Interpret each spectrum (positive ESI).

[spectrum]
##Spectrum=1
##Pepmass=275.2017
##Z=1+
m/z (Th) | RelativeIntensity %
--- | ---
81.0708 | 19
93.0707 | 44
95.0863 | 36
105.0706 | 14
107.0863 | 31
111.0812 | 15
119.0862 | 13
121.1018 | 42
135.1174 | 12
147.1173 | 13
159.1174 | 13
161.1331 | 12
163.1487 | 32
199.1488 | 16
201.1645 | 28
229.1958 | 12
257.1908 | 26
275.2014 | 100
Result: The ion is C18H27O2+. Estimated probability 1.00. RT = 424 s

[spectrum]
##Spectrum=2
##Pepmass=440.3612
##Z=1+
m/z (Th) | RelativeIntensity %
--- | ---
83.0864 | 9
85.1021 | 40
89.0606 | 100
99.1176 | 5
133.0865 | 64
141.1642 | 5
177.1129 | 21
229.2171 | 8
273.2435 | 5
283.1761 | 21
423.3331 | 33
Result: Main product ions: 423.3331 C22H47O7+, 283.1761 C12H27O7+, 177.1129 C8H17O4+, 133.0865 C6H13O3+, 89.0606 C4H9O2+, 85.1021 C6H13+. Ion C22H50NO7+, likely [M+NH4]+ of C22H46O7; structure open. Likely class: Organooxygen compounds. Estimated probability 0.99. RT = 427 s.
Chance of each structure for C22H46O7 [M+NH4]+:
  CCCCCCCCCCOCCOCCOCCOCCOCCOCCO 45%
  CC(C)CCCCCCCOCCOCCOCCOCCOCCOCCO 6%
  none of these 49%

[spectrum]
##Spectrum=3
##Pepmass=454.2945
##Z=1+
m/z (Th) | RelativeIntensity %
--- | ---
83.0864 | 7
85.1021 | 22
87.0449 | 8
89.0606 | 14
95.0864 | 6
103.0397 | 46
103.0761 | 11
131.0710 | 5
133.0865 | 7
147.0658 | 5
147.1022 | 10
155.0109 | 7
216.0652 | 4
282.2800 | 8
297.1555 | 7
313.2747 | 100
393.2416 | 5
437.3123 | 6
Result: Main product ions: 313.2747 C19H37O3+, 147.1022 C7H15O3+, 103.0761 C5H11O2+, 103.0397 C4H7O3+, 89.0606 C4H9O2+, 85.1021 C6H13+. LPE 16:0, C21H44NO7P, [M+H]+; lysophosphatidylethanolamine by its class-specific fragments. Branching and the place of the chain on the backbone are not determined. RT = 428 s

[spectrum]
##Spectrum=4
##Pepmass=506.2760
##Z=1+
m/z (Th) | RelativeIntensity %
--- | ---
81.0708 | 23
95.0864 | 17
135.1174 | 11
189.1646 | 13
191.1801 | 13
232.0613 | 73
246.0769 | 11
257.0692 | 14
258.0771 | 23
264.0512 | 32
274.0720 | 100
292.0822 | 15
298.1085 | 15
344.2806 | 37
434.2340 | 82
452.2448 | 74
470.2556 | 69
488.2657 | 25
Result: Assigned ions: 434.2340 C27H32NO4+, 274.0720 C14H12NO5+. Best ion formula, uncertain: C27H40NO8+. Estimated probability 0.84. RT = 424 s

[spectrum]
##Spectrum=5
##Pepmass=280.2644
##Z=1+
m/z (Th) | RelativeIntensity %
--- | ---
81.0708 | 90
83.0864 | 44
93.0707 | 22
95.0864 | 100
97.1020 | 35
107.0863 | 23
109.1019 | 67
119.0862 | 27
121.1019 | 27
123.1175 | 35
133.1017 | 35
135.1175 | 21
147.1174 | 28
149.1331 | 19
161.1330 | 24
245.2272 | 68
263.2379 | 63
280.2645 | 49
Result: Fragment formulas: 245.2272 C18H29+, 109.1019 C8H13+, 95.0864 C7H11+, 81.0708 C6H9+. The ion is C18H34NO+. Estimated probability 0.99. RT = 421 s

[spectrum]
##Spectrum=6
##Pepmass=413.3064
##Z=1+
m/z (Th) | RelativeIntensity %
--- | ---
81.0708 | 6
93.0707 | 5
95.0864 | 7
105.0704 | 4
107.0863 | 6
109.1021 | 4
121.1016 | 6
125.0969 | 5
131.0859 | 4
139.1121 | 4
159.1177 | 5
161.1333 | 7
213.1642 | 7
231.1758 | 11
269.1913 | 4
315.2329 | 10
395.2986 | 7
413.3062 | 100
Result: Fragments: 315.2329 C21H31O2+, 231.1758 C16H23O+, 213.1642 C16H21+, 161.1333 C12H17+, 95.0864 C7H11+, 81.0708 C6H9+. The ion is C27H41O3+. Estimated probability 0.99. RT = 420 s

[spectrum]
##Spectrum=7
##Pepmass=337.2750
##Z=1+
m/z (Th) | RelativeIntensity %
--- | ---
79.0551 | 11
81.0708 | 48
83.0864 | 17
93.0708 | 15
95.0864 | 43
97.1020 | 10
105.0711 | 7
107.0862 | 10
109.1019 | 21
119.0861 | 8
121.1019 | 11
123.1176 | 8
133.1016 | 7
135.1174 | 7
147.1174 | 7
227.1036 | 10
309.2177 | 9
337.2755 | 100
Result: Main product ions: 95.0864 C7H11+, 81.0708 C6H9+. The ion is C21H37O3+. May be an in-source fragment. Estimated probability 1.00. RT = 417 s

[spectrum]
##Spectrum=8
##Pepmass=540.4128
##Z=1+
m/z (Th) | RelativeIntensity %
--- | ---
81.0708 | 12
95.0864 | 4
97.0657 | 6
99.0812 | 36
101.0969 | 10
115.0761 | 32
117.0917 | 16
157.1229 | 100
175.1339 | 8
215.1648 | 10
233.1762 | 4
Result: Peaks explained: 157.1229 C9H17O2+, 117.0917 C6H13O2+, 115.0761 C6H11O2+, 99.0812 C6H11O+. Ion C27H58NO9+, likely [M+NH4]+ of C27H54O9; structure open. Estimated probability 0.97. RT = 422 s.
Chance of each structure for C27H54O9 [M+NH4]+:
  C=CCOCC(C)OCC(C)OCC(C)OCC(C)OCC(C)OCC(C)OCC(C)OCC(C)O (in silico) 20%
  none of these 80%

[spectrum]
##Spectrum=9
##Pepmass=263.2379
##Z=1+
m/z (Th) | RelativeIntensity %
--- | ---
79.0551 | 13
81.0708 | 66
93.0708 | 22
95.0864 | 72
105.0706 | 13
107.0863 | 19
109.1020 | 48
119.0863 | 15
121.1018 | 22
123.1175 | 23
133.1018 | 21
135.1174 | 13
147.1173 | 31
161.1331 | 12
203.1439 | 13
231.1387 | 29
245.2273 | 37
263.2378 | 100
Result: Assigned ions: 245.2273 C18H29+, 109.1020 C8H13+, 95.0864 C7H11+, 81.0708 C6H9+. The ion is C18H31O+. Estimated probability 1.00. RT = 425 s

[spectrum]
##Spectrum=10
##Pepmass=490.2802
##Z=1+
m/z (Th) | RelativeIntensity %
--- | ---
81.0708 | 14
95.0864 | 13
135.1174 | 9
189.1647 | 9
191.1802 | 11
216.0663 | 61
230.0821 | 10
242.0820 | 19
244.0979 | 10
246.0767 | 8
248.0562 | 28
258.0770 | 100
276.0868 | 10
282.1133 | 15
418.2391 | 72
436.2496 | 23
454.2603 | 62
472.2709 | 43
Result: Fragments: 454.2603 C27H36NO5+, 418.2391 C27H32NO3+, 258.0770 C14H12NO4+, 216.0663 C12H10NO3+. Ion C27H40NO7+, likely [M+H]+ of C27H39NO7; structure open. Estimated probability 0.99. RT = 422 s

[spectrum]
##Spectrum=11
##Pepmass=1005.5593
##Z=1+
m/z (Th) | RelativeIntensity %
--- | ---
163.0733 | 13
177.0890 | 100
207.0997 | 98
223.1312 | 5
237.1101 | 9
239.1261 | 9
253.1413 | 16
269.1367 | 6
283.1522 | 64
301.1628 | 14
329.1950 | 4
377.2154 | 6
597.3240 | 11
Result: Unknown. RT = 424 s

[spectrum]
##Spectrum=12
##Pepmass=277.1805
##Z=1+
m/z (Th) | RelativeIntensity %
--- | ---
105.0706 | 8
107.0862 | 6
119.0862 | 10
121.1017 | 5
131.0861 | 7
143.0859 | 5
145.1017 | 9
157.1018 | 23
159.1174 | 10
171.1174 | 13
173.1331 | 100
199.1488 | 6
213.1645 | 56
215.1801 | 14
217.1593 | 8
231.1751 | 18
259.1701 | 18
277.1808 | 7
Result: Fragment formulas: 213.1645 C16H21+, 173.1331 C13H17+, 157.1018 C12H13+. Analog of Damsin (C=C1C(=O)OC2C1CCC(C)C1CCC(=O)C12C); mass difference +28.0313, +C2H4. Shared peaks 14, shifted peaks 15. Likely C17H24O3, observed as [M+H]+. The scaffold is a hypothesis. RT = 415 s

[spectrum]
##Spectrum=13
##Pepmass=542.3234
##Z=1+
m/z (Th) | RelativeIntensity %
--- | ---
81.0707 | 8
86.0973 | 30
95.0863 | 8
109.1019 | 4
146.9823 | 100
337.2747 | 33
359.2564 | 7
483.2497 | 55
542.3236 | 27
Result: Fragments: 483.2497 C23H41NaO7P+, 337.2747 C21H37O3+, 146.9823 C2H5NaO4P+, 95.0863 C7H11+, 86.0973 C5H12N+, 81.0707 C6H9+. Ion C26H50NNaO7P+, likely [M+Na]+ of C26H50NO7P; structure open. Estimated probability 0.98. RT = 418 s

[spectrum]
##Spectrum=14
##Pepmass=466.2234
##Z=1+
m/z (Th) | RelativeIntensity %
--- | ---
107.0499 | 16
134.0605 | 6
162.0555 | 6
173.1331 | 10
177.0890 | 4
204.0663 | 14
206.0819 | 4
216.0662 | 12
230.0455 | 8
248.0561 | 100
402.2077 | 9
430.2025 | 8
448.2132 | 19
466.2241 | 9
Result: The ion is C27H32NO6+. Estimated probability 1.00. RT = 418 s

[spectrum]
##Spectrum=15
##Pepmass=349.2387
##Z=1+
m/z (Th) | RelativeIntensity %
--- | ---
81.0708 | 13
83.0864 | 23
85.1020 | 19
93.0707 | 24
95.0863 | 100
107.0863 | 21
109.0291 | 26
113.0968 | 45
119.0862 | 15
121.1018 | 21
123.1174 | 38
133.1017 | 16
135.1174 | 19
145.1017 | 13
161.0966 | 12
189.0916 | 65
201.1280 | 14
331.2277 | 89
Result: Peaks explained: 331.2277 C21H31O3+, 95.0863 C7H11+. The ion is C21H33O4+. Estimated probability 0.99. RT = 423 s

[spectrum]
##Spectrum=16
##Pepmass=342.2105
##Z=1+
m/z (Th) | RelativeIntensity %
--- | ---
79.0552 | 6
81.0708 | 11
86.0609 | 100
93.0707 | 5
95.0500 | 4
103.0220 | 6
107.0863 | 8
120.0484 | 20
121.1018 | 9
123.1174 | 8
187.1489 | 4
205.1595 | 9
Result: Fragments: 120.0484 C4H10NOS+, 86.0609 C4H8NO+, 81.0708 C6H9+. The ion is C18H32NO3S+. Estimated probability 0.98. RT = 415 s

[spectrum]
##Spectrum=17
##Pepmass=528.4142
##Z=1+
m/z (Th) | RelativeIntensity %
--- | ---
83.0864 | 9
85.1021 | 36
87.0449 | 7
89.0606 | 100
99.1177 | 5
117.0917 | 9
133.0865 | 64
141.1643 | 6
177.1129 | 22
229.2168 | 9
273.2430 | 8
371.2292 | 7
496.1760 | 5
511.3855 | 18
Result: Fragments: 177.1129 C8H17O4+, 133.0865 C6H13O3+, 89.0606 C4H9O2+, 85.1021 C6H13+. Ion C26H58NO9+, likely [M+NH4]+ of C26H54O9; structure open. Estimated probability 0.99. RT = 426 s.
Chance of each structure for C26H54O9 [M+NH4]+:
  CCCCCCCCCCOCCOCCOCCOCCOCCOCCOCCOCCO 46%
  CC(C)CCCCCCCOCCOCCOCCOCCOCCOCCOCCOCCO 5%
  none of these 49%

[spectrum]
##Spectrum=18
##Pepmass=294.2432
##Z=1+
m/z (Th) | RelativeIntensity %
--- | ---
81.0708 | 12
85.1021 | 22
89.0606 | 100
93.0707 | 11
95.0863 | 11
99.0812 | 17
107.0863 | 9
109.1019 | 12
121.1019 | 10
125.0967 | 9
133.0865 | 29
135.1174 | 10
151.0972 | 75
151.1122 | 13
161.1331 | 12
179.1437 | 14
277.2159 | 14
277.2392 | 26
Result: Peaks explained: 179.1437 C12H19O+, 151.1122 C10H15O+, 109.1019 C8H13+, 99.0812 C6H11O+, 85.1021 C6H13+, 81.0708 C6H9+. The ion is C18H32NO2+. Estimated probability 0.91. RT = 421 s

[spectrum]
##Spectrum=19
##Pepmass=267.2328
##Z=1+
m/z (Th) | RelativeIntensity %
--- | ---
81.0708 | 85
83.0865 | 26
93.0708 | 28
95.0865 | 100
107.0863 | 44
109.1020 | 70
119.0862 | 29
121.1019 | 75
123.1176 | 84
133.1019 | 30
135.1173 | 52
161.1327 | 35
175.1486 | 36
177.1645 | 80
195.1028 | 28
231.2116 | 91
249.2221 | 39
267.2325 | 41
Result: Assigned ions: 231.2116 C17H27+, 177.1645 C13H21+, 123.1176 C9H15+, 121.1019 C9H13+, 95.0865 C7H11+, 81.0708 C6H9+. Ion C17H31O2+, likely [M+H]+ of C17H30O2; structure open. Estimated probability 0.76. RT = 427 s

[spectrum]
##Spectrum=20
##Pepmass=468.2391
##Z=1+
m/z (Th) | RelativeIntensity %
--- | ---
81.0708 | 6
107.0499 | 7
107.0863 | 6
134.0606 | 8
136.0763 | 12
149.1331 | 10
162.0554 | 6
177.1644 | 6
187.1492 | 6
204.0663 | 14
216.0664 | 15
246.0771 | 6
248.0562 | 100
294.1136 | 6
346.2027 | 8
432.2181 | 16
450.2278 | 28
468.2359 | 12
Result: Ion C27H34NO6+, likely [M+H]+ of C27H33NO6; structure open. Estimated probability 0.95. RT = 423 s

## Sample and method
Species: Epicoccum nigrum
MS platform: Q Exactive
Preparation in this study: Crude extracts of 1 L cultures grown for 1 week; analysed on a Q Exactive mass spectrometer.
Strain: cf0051
Setting: dark
Time: 1 week
Material: crude extract of culture
Data set: Florida Citrus Strains crude extracts - 02212020
Repository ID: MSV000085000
